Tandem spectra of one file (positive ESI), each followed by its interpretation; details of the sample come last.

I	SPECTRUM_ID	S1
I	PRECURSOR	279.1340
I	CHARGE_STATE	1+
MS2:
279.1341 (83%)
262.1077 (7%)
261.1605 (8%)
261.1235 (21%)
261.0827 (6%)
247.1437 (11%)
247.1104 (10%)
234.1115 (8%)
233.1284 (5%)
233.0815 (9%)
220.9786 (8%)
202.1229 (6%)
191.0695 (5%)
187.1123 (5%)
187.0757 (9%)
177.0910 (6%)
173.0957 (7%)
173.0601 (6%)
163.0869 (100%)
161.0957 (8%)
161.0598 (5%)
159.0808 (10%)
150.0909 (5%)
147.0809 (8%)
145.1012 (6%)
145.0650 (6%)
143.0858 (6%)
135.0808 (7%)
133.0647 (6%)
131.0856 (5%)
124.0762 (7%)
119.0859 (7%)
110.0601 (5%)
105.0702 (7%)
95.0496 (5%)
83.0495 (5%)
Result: Best ion formula, uncertain: C14H19N2O4+. RT 2.3 min.
Peak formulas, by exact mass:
m/z 279.1341 C14H19N2O4+ (precursor)
m/z 262.1077 C14H16NO4+ (loss of NH3)
m/z 261.1235 C14H17N2O3+ (loss of H2O)
m/z 233.1284 C13H17N2O2+ (loss of CH2O2)
m/z 233.0815 C13H13O4+ (loss of CH6N2)
m/z 202.1229 C13H16NO+ (loss of CH3NO3)
m/z 187.1123 C13H15O+ (loss of CH4N2O3)
m/z 187.0757 C12H11O2+ (loss of C2H8N2O2)
m/z 177.0910 C11H13O2+
m/z 173.0957 C12H13O+
m/z 173.0601 C11H9O2+
m/z 163.0869 C9H11N2O+
m/z 161.0957 C11H13O+
m/z 161.0598 C10H9O2+
m/z 159.0808 C11H11O+
m/z 150.0909 C9H12NO+
m/z 147.0809 C10H11O+
m/z 145.1012 C11H13+
m/z 145.0650 C10H9O+
m/z 143.0858 C11H11+
m/z 135.0808 C9H11O+
m/z 133.0647 C9H9O+
m/z 131.0856 C10H11+
m/z 124.0762 C7H10NO+
m/z 119.0859 C9H11+
m/z 110.0601 C6H8NO+
m/z 105.0702 C8H9+
m/z 95.0496 C6H7O+
m/z 83.0495 C5H7O+

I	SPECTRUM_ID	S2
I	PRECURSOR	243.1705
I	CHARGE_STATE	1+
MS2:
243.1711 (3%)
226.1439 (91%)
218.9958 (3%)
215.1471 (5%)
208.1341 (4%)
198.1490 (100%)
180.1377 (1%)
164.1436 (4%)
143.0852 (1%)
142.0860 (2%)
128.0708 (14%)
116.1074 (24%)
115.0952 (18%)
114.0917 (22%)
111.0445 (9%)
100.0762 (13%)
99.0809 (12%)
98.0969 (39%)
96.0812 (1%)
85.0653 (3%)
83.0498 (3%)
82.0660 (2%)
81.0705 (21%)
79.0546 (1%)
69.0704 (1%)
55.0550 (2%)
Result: The ion is C12H23N2O3+. RT 2.4 min.
Peak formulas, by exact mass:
m/z 243.1711 C12H23N2O3+ (precursor)
m/z 226.1439 C12H20NO3+ (loss of NH3)
m/z 198.1490 C11H20NO2+ (loss of CH3NO)
m/z 164.1436 C11H18N+ (loss of CH5NO3)
m/z 128.0708 C6H10NO2+
m/z 116.1074 C6H14NO+
m/z 114.0917 C6H12NO+
m/z 111.0445 C6H7O2+
m/z 100.0762 C5H10NO+
m/z 99.0809 C6H11O+
m/z 98.0969 C6H12N+
m/z 81.0705 C6H9+

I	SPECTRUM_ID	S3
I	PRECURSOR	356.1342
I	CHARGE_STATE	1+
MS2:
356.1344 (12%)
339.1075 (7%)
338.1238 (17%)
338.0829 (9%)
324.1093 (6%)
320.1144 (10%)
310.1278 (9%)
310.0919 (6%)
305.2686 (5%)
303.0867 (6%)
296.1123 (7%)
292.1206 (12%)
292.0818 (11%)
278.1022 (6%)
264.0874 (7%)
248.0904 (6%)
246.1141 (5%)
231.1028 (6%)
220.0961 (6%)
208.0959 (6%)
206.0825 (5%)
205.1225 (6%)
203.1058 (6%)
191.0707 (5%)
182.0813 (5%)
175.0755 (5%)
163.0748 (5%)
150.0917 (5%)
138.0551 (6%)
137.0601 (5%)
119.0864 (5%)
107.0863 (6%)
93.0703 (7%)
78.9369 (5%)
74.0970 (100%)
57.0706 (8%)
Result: The ion is C16H22NO8+. RT 2.4 min.
Peak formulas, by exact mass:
m/z 356.1344 C16H22NO8+ (precursor)
m/z 339.1075 C16H19O8+ (loss of NH3)
m/z 338.1238 C16H20NO7+ (loss of H2O)
m/z 324.1093 C15H18NO7+ (loss of CH4O)
m/z 320.1144 C16H18NO6+ (loss of 2 H2O)
m/z 310.0919 C14H16NO7+ (loss of C2H6O)
m/z 303.0867 C16H15O6+ (loss of 2 H2O + NH3)
m/z 292.0818 C14H14NO6+ (loss of C2H8O2)
m/z 278.1022 C14H16NO5+ (loss of C2H6O3)
m/z 264.0874 C13H14NO5+ (loss of C3H8O3)
m/z 231.1028 C14H15O3+
m/z 206.0825 C11H12NO3+
m/z 205.1225 C13H17O2+
m/z 191.0707 C11H11O3+
m/z 182.0813 C9H12NO3+
m/z 175.0755 C11H11O2+
m/z 163.0748 C10H11O2+
m/z 150.0917 C9H12NO+
m/z 138.0551 C7H8NO2+
m/z 137.0601 C8H9O2+
m/z 119.0864 C9H11+
m/z 107.0863 C8H11+
m/z 93.0703 C7H9+
m/z 74.0970 C4H12N+
m/z 57.0706 C4H9+

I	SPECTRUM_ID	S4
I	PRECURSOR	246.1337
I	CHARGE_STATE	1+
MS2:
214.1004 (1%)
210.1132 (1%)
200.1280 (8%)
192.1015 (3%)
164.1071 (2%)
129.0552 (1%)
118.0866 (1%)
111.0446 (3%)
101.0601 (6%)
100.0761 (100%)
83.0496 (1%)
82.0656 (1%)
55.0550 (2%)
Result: Likely formula C11H19NO5 ([M+H]+, ion C11H20NO5+). RT 2.4 min.
Peak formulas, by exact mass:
m/z 200.1280 C10H18NO3+ (loss of CH2O2)
m/z 101.0601 C5H9O2+
m/z 100.0761 C5H10NO+
Candidates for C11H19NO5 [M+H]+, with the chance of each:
O=C(O)CCCCNC(=O)CCCCC(=O)O (in silico) 0.15
6-[(3-hydroxyoxolan-3-yl)methylamino]-6-oxohexanoic acid, O=C(O)CCCCC(=O)NCC1(O)CCOC1 0.03
none of these 0.82

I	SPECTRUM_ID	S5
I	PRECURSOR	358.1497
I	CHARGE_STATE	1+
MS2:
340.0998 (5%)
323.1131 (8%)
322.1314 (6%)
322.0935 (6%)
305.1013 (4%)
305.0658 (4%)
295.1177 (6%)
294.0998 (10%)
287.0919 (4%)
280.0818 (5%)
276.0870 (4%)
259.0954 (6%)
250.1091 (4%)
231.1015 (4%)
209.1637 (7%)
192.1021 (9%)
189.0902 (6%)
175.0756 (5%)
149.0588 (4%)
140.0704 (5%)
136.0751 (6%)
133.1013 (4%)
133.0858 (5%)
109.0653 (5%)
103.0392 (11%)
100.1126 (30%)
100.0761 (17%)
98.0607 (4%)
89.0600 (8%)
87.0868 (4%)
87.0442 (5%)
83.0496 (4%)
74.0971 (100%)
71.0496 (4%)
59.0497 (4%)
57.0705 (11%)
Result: The ion is C16H24NO8+. This ion alone may not settle the call. RT 2.5 min.
Peak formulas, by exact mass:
m/z 323.1131 C16H19O7+ (loss of H2O + NH3)
m/z 295.1177 C15H19O6+ (loss of CH5NO2)
m/z 287.0919 C16H15O5+ (loss of H9NO3)
m/z 280.0818 C13H14NO6+ (loss of C3H10O2)
m/z 276.0870 C14H14NO5+ (loss of C2H10O3)
m/z 231.1015 C14H15O3+
m/z 192.1021 C11H14NO2+
m/z 175.0756 C11H11O2+
m/z 140.0704 C7H10NO2+
m/z 136.0751 C8H10NO+
m/z 133.0858 C6H13O3+
m/z 109.0653 C7H9O+
m/z 103.0392 C4H7O3+
m/z 100.1126 C6H14N+
m/z 100.0761 C5H10NO+
m/z 98.0607 C5H8NO+
m/z 89.0600 C4H9O2+
m/z 87.0442 C4H7O2+
m/z 74.0971 C4H12N+
m/z 71.0496 C4H7O+
m/z 59.0497 C3H7O+
m/z 57.0705 C4H9+

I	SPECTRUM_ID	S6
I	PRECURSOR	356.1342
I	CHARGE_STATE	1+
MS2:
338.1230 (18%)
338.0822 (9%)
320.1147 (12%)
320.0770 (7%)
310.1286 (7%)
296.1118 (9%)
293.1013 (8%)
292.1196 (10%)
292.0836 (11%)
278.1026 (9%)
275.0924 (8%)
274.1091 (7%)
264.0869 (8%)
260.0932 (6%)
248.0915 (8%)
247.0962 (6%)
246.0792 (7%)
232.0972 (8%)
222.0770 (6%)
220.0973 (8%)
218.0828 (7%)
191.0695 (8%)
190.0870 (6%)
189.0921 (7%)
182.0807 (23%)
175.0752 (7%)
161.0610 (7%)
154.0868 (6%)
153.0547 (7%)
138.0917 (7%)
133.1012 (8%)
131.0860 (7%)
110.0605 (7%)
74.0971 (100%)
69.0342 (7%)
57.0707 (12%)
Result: The ion is C16H22NO8+. RT 2.5 min.
Peak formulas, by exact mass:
m/z 310.1286 C15H20NO6+ (loss of CH2O2)
m/z 292.1196 C15H18NO5+ (loss of CH2O2 + H2O)
m/z 278.1026 C14H16NO5+ (loss of C2H6O3)
m/z 275.0924 C15H15O5+ (loss of CH7NO3)
m/z 264.0869 C13H14NO5+ (loss of C3H8O3)
m/z 260.0932 C14H14NO4+ (loss of C2H8O4)
m/z 248.0915 C13H14NO4+
m/z 247.0962 C14H15O4+
m/z 232.0972 C13H14NO3+
m/z 222.0770 C11H12NO4+
m/z 220.0973 C12H14NO3+
m/z 190.0870 C11H12NO2+
m/z 189.0921 C12H13O2+
m/z 182.0807 C9H12NO3+
m/z 175.0752 C11H11O2+
m/z 161.0610 C10H9O2+
m/z 154.0868 C8H12NO2+
m/z 153.0547 C8H9O3+
m/z 138.0917 C8H12NO+
m/z 133.1012 C10H13+
m/z 131.0860 C10H11+
m/z 110.0605 C6H8NO+
m/z 74.0971 C4H12N+
m/z 69.0342 C4H5O+
m/z 57.0707 C4H9+

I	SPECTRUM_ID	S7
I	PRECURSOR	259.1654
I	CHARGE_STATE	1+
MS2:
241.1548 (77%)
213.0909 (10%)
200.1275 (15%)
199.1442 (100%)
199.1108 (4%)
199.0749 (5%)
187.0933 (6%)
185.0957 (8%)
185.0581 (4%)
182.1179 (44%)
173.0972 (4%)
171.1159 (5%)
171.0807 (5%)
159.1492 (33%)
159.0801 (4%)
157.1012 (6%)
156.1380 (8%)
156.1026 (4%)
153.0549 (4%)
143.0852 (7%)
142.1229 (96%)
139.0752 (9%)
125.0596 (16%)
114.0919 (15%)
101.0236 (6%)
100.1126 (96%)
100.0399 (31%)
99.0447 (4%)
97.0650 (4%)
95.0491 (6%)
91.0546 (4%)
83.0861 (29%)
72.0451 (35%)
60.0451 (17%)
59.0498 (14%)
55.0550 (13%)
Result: Likely formula C12H22N2O4 ([M+H]+, ion C12H23N2O4+). RT 2.5 min.
Peak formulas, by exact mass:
m/z 241.1548 C12H21N2O3+ (loss of H2O)
m/z 199.1442 C10H19N2O2+ (loss of C2H4O2)
m/z 182.1179 C10H16NO2+ (loss of C2H7NO2)
m/z 159.1492 C8H19N2O+
m/z 156.1380 C9H18NO+
m/z 143.0852 C11H11+
m/z 142.1229 C8H16NO+
m/z 139.0752 C8H11O2+
m/z 125.0596 C7H9O2+
m/z 114.0919 C6H12NO+
m/z 101.0236 C4H5O3+
m/z 100.1126 C6H14N+
m/z 100.0399 C4H6NO2+
m/z 97.0650 C6H9O+
m/z 95.0491 C6H7O+
m/z 91.0546 C7H7+
m/z 83.0861 C6H11+
m/z 72.0451 C3H6NO+
m/z 60.0451 C2H6NO+
m/z 59.0498 C3H7O+
m/z 55.0550 C4H7+
Candidates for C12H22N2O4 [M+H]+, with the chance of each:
CC(=O)NCCCCCCNC(=O)CCC(=O)O (in silico) 0.17
none of these 0.83

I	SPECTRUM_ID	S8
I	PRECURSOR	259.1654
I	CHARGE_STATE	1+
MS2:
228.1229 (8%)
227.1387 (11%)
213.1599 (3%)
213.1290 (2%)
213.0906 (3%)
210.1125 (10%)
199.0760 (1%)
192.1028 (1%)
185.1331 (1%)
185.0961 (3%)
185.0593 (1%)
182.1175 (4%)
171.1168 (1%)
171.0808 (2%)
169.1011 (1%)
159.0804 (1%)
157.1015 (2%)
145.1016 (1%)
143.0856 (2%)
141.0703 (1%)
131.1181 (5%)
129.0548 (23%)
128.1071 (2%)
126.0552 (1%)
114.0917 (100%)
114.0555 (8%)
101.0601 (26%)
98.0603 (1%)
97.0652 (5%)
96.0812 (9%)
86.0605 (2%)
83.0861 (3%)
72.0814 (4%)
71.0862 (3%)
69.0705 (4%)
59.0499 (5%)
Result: Likely formula C12H22N2O4 ([M+H]+, ion C12H23N2O4+). Likely class: Fatty Acyls. RT 2.6 min.
Peak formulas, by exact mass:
m/z 228.1229 C11H18NO4+ (loss of CH5N)
m/z 227.1387 C11H19N2O3+ (loss of CH4O)
m/z 210.1125 C11H16NO3+ (loss of CH7NO)
m/z 182.1175 C10H16NO2+ (loss of C2H7NO2)
m/z 131.1181 C6H15N2O+
m/z 129.0548 C6H9O3+
m/z 114.0917 C6H12NO+
m/z 114.0555 C5H8NO2+
m/z 101.0601 C5H9O2+
m/z 97.0652 C6H9O+
m/z 96.0812 C6H10N+
m/z 69.0705 C5H9+
m/z 59.0499 C3H7O+

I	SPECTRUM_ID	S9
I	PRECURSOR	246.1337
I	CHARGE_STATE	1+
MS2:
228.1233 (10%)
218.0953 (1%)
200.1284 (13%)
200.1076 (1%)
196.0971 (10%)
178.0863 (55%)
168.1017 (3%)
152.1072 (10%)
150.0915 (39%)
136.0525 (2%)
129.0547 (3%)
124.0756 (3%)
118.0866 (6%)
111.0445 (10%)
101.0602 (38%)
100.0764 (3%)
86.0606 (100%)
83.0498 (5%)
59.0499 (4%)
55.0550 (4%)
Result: Likely formula C11H19NO5 ([M+H]+, ion C11H20NO5+). Likely class: Carboxylic acids and derivatives. RT 2.8 min.
Peak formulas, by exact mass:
m/z 228.1233 C11H18NO4+ (loss of H2O)
m/z 200.1284 C10H18NO3+ (loss of CH2O2)
m/z 196.0971 C10H14NO3+ (loss of CH6O2)
m/z 178.0863 C10H12NO2+ (loss of CH8O3)
m/z 152.1072 C9H14NO+ (loss of C2H6O4)
m/z 150.0915 C9H12NO+ (loss of C2H8O4)
m/z 118.0866 C5H12NO2+
m/z 111.0445 C6H7O2+
m/z 101.0602 C5H9O2+
m/z 86.0606 C4H8NO+
m/z 83.0498 C5H7O+
m/z 59.0499 C3H7O+
m/z 55.0550 C4H7+
Candidates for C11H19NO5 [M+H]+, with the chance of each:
6-[(4-methoxy-4-oxobutyl)amino]-6-oxohexanoic acid, COC(=O)CCCNC(=O)CCCCC(=O)O 0.17
none of these 0.83

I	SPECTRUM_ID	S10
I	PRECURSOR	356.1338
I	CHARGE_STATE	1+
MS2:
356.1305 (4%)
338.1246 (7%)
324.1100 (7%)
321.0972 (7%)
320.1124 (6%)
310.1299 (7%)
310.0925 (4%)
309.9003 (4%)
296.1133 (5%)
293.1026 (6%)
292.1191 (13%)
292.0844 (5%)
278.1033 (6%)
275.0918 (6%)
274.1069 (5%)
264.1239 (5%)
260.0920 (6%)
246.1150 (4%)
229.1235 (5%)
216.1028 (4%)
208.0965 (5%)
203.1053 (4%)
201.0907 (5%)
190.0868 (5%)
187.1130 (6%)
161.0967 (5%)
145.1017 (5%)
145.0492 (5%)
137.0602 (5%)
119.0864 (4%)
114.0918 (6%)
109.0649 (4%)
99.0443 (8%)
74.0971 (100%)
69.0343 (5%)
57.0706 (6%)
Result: The ion is C16H22NO8+. RT 2.9 min.
Peak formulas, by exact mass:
m/z 356.1305 C16H22NO8+ (precursor)
m/z 338.1246 C16H20NO7+ (loss of H2O)
m/z 321.0972 C16H17O7+ (loss of H2O + NH3)
m/z 310.1299 C15H20NO6+ (loss of CH2O2)
m/z 310.0925 C14H16NO7+ (loss of C2H6O)
m/z 296.1133 C14H18NO6+ (loss of C2H4O2)
m/z 293.1026 C15H17O6+ (loss of CH5NO2)
m/z 292.1191 C15H18NO5+ (loss of CH2O2 + H2O)
m/z 278.1033 C14H16NO5+ (loss of C2H6O3)
m/z 275.0918 C15H15O5+ (loss of CH7NO3)
m/z 264.1239 C14H18NO4+ (loss of C2H4O4)
m/z 260.0920 C14H14NO4+ (loss of C2H8O4)
m/z 229.1235 C15H17O2+
m/z 216.1028 C13H14NO2+
m/z 208.0965 C11H14NO3+
m/z 201.0907 C13H13O2+
m/z 190.0868 C11H12NO2+
m/z 187.1130 C13H15O+
m/z 161.0967 C11H13O+
m/z 145.1017 C11H13+
m/z 145.0492 C6H9O4+
m/z 137.0602 C8H9O2+
m/z 114.0918 C6H12NO+
m/z 109.0649 C7H9O+
m/z 99.0443 C5H7O2+
m/z 74.0971 C4H12N+
m/z 69.0343 C4H5O+
m/z 57.0706 C4H9+

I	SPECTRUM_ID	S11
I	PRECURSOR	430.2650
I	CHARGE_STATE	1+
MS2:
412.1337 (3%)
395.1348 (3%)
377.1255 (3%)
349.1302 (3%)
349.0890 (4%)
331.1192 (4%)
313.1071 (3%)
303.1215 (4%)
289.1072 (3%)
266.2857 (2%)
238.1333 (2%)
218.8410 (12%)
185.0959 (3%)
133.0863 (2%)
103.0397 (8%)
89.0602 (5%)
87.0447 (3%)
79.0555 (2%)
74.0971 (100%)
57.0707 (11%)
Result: No confident match or formula. RT 3.0 min.

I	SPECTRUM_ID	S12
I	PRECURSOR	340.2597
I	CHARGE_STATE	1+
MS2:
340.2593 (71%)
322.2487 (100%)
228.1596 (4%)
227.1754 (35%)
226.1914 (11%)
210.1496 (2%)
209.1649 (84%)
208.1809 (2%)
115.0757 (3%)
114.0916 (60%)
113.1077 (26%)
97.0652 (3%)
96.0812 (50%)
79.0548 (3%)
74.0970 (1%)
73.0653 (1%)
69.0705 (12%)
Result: The ion is C18H34N3O3+. Likely class: Lactams. RT 3.1 min.
Peak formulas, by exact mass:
m/z 340.2593 C18H34N3O3+ (precursor)
m/z 322.2487 C18H32N3O2+ (loss of H2O)
m/z 228.1596 C12H22NO3+
m/z 227.1754 C12H23N2O2+
m/z 226.1914 C12H24N3O+
m/z 209.1649 C12H21N2O+
m/z 114.0916 C6H12NO+
m/z 113.1077 C6H13N2+
m/z 96.0812 C6H10N+
m/z 69.0705 C5H9+

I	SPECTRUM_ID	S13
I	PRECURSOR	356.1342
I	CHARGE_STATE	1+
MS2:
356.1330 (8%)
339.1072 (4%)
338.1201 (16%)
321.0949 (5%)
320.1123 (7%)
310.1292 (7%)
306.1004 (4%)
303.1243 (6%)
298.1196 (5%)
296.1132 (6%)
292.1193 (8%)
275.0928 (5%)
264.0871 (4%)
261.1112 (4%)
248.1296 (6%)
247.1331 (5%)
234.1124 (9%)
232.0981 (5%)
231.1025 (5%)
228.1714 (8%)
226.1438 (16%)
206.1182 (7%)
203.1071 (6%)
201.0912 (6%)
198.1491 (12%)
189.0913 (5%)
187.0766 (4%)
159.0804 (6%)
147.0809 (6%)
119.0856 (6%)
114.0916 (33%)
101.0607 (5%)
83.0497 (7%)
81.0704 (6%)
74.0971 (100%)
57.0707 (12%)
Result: The ion is C16H22NO8+. RT 3.2 min.
Peak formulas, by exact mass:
m/z 356.1330 C16H22NO8+ (precursor)
m/z 310.1292 C15H20NO6+ (loss of CH2O2)
m/z 296.1132 C14H18NO6+ (loss of C2H4O2)
m/z 292.1193 C15H18NO5+ (loss of CH2O2 + H2O)
m/z 275.0928 C15H15O5+ (loss of CH7NO3)
m/z 264.0871 C13H14NO5+ (loss of C3H8O3)
m/z 248.1296 C14H18NO3+
m/z 247.1331 C15H19O3+
m/z 234.1124 C13H16NO3+
m/z 232.0981 C13H14NO3+
m/z 231.1025 C14H15O3+
m/z 226.1438 C12H20NO3+
m/z 206.1182 C12H16NO2+
m/z 203.1071 C13H15O2+
m/z 201.0912 C13H13O2+
m/z 189.0913 C12H13O2+
m/z 187.0766 C12H11O2+
m/z 159.0804 C11H11O+
m/z 147.0809 C10H11O+
m/z 119.0856 C9H11+
m/z 114.0916 C6H12NO+
m/z 101.0607 C5H9O2+
m/z 83.0497 C5H7O+
m/z 81.0704 C6H9+
m/z 74.0971 C4H12N+
m/z 57.0707 C4H9+

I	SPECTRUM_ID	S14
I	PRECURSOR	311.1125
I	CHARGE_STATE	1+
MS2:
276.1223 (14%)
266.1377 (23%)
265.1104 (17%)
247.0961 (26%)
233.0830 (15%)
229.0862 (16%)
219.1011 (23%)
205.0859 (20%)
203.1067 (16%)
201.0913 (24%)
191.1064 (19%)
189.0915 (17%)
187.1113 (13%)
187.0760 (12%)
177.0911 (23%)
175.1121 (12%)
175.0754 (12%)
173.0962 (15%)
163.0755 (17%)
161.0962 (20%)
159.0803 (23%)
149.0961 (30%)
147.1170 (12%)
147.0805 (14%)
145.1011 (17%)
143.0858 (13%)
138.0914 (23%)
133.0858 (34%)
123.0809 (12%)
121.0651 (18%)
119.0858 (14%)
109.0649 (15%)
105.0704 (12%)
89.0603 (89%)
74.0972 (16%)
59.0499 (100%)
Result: Likely formula C15H18O7 ([M+H]+, ion C15H19O7+). RT 3.2 min.
Peak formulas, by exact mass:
m/z 247.0961 C14H15O4+ (loss of CH2O2 + H2O)
m/z 229.0862 C14H13O3+ (loss of CH6O4)
m/z 219.1011 C13H15O3+ (loss of C2H4O4)
m/z 205.0859 C12H13O3+
m/z 203.1067 C13H15O2+
m/z 201.0913 C13H13O2+
m/z 191.1064 C12H15O2+
m/z 189.0915 C12H13O2+
m/z 187.1113 C13H15O+
m/z 187.0760 C12H11O2+
m/z 177.0911 C11H13O2+
m/z 175.1121 C12H15O+
m/z 175.0754 C11H11O2+
m/z 173.0962 C12H13O+
m/z 163.0755 C10H11O2+
m/z 161.0962 C11H13O+
m/z 159.0803 C11H11O+
m/z 149.0961 C10H13O+
m/z 147.1170 C11H15+
m/z 147.0805 C10H11O+
m/z 145.1011 C11H13+
m/z 143.0858 C11H11+
m/z 133.0858 C6H13O3+
m/z 123.0809 C8H11O+
m/z 121.0651 C8H9O+
m/z 119.0858 C9H11+
m/z 109.0649 C7H9O+
m/z 105.0704 C8H9+
m/z 89.0603 C4H9O2+
m/z 59.0499 C3H7O+

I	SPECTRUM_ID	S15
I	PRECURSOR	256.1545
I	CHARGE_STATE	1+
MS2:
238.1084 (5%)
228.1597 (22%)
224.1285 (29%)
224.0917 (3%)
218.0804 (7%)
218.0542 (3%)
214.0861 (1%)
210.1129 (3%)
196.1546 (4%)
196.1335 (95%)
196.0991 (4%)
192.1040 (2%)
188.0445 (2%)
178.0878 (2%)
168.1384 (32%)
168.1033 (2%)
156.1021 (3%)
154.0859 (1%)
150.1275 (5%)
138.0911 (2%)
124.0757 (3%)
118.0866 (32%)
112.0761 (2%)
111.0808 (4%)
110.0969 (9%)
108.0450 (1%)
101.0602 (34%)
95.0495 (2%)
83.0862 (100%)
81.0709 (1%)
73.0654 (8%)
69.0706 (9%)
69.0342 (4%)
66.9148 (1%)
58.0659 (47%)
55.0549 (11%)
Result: The ion is C13H22NO4+. Likely class: Carboxylic acids and derivatives. RT 3.2 min.
Peak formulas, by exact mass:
m/z 228.1597 C12H22NO3+ (loss of CO)
m/z 224.1285 C12H18NO3+ (loss of CH4O)
m/z 196.1335 C11H18NO2+ (loss of C2H4O2)
m/z 168.1384 C10H18NO+ (loss of C3H4O3)
m/z 150.1275 C10H16N+
m/z 118.0866 C5H12NO2+
m/z 110.0969 C7H12N+
m/z 101.0602 C5H9O2+
m/z 83.0862 C6H11+
m/z 73.0654 C4H9O+
m/z 69.0706 C5H9+
m/z 58.0659 C3H8N+
m/z 55.0549 C4H7+

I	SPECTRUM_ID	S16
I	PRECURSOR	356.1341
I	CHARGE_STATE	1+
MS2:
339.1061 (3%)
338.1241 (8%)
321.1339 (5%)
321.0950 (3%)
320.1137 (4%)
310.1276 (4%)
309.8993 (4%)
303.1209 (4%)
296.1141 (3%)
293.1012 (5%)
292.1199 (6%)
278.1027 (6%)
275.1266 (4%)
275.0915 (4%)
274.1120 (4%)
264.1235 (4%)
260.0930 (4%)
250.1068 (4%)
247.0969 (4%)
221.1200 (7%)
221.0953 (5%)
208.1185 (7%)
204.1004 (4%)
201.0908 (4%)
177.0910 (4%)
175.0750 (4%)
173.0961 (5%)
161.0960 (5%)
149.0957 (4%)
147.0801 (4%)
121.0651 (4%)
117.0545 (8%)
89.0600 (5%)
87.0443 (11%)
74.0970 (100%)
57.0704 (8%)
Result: The ion is C16H22NO8+. RT 3.4 min.
Peak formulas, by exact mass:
m/z 338.1241 C16H20NO7+ (loss of H2O)
m/z 278.1027 C14H16NO5+ (loss of C2H6O3)
m/z 264.1235 C14H18NO4+ (loss of C2H4O4)
m/z 208.1185 C8H18NO5+
m/z 173.0961 C12H13O+
m/z 161.0960 C11H13O+
m/z 149.0957 C10H13O+
m/z 121.0651 C8H9O+
m/z 117.0545 C5H9O3+
m/z 89.0600 C4H9O2+
m/z 87.0443 C4H7O2+
m/z 74.0970 C4H12N+
m/z 57.0704 C4H9+

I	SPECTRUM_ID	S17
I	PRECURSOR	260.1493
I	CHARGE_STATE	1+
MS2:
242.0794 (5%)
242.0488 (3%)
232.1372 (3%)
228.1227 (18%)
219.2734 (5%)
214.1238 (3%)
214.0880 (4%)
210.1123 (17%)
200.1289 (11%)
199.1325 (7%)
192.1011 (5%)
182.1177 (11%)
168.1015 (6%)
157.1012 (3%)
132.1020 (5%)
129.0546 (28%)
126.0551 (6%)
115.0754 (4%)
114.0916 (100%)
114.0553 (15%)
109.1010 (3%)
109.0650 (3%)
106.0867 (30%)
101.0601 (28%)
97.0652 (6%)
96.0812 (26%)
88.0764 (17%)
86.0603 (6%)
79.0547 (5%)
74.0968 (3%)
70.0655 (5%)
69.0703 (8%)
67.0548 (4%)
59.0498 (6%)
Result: Likely formula C12H21NO5 ([M+H]+, ion C12H22NO5+). Likely class: Fatty Acyls. RT 3.6 min.
Peak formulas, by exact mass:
m/z 228.1227 C11H18NO4+ (loss of CH4O)
m/z 210.1123 C11H16NO3+ (loss of CH6O2)
m/z 200.1289 C10H18NO3+ (loss of C2H4O2)
m/z 199.1325 C11H19O3+ (loss of CH3NO2)
m/z 182.1177 C10H16NO2+ (loss of C2H6O3)
m/z 168.1015 C9H14NO2+ (loss of C3H8O3)
m/z 132.1020 C6H14NO2+
m/z 129.0546 C6H9O3+
m/z 126.0551 C6H8NO2+
m/z 115.0754 C6H11O2+
m/z 114.0916 C6H12NO+
m/z 114.0553 C5H8NO2+
m/z 106.0867 C4H12NO2+
m/z 101.0601 C5H9O2+
m/z 97.0652 C6H9O+
m/z 96.0812 C6H10N+
m/z 88.0764 C4H10NO+
m/z 86.0603 C4H8NO+
m/z 79.0547 C6H7+
m/z 70.0655 C4H8N+
m/z 69.0703 C5H9+
m/z 67.0548 C5H7+
m/z 59.0498 C3H7O+
Candidates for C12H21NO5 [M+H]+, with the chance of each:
6-(5-carboxypentylamino)-6-oxohexanoic acid, O=C(O)CCCCCNC(=O)CCCCC(=O)O 0.30
COC(=O)CCCC(=O)NCCCCCC(=O)O (in silico) 0.06
none of these 0.64

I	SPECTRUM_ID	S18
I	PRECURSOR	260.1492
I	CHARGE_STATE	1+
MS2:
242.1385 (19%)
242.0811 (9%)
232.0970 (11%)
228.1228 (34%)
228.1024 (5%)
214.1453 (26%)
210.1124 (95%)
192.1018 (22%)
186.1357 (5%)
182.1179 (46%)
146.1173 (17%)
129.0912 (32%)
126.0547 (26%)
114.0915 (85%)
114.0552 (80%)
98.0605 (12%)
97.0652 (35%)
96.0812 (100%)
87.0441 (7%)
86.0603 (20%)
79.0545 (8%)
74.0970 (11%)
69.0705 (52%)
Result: Likely formula C12H21NO5 ([M+H]+, ion C12H22NO5+). Likely class: Fatty Acyls. RT 3.8 min.
Peak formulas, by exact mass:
m/z 242.1385 C12H20NO4+ (loss of H2O)
m/z 228.1228 C11H18NO4+ (loss of CH4O)
m/z 210.1124 C11H16NO3+ (loss of CH6O2)
m/z 192.1018 C11H14NO2+ (loss of CH8O3)
m/z 182.1179 C10H16NO2+ (loss of C2H6O3)
m/z 146.1173 C7H16NO2+
m/z 129.0912 C7H13O2+
m/z 126.0547 C6H8NO2+
m/z 114.0915 C6H12NO+
m/z 114.0552 C5H8NO2+
m/z 98.0605 C5H8NO+
m/z 97.0652 C6H9O+
m/z 96.0812 C6H10N+
m/z 87.0441 C4H7O2+
m/z 86.0603 C4H8NO+
m/z 79.0545 C6H7+
m/z 74.0970 C4H12N+
m/z 69.0705 C5H9+
Candidates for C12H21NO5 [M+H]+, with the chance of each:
COC(=O)CCCCCNC(=O)CCCC(=O)O (in silico) 0.15
6-(5-carboxypentylamino)-6-oxohexanoic acid, O=C(O)CCCCCNC(=O)CCCCC(=O)O 0.05
none of these 0.80

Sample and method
Source given for the study: environmental samples
Instrument: Q Exactive
Method: LC-MS/MS positive mode, Q Exactive
Material: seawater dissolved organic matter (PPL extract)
Setting: shipboard incubation experiment
Data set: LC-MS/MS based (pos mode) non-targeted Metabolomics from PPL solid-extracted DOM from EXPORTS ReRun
Keywords: dom, EXPORTS, Marine Metabolomics
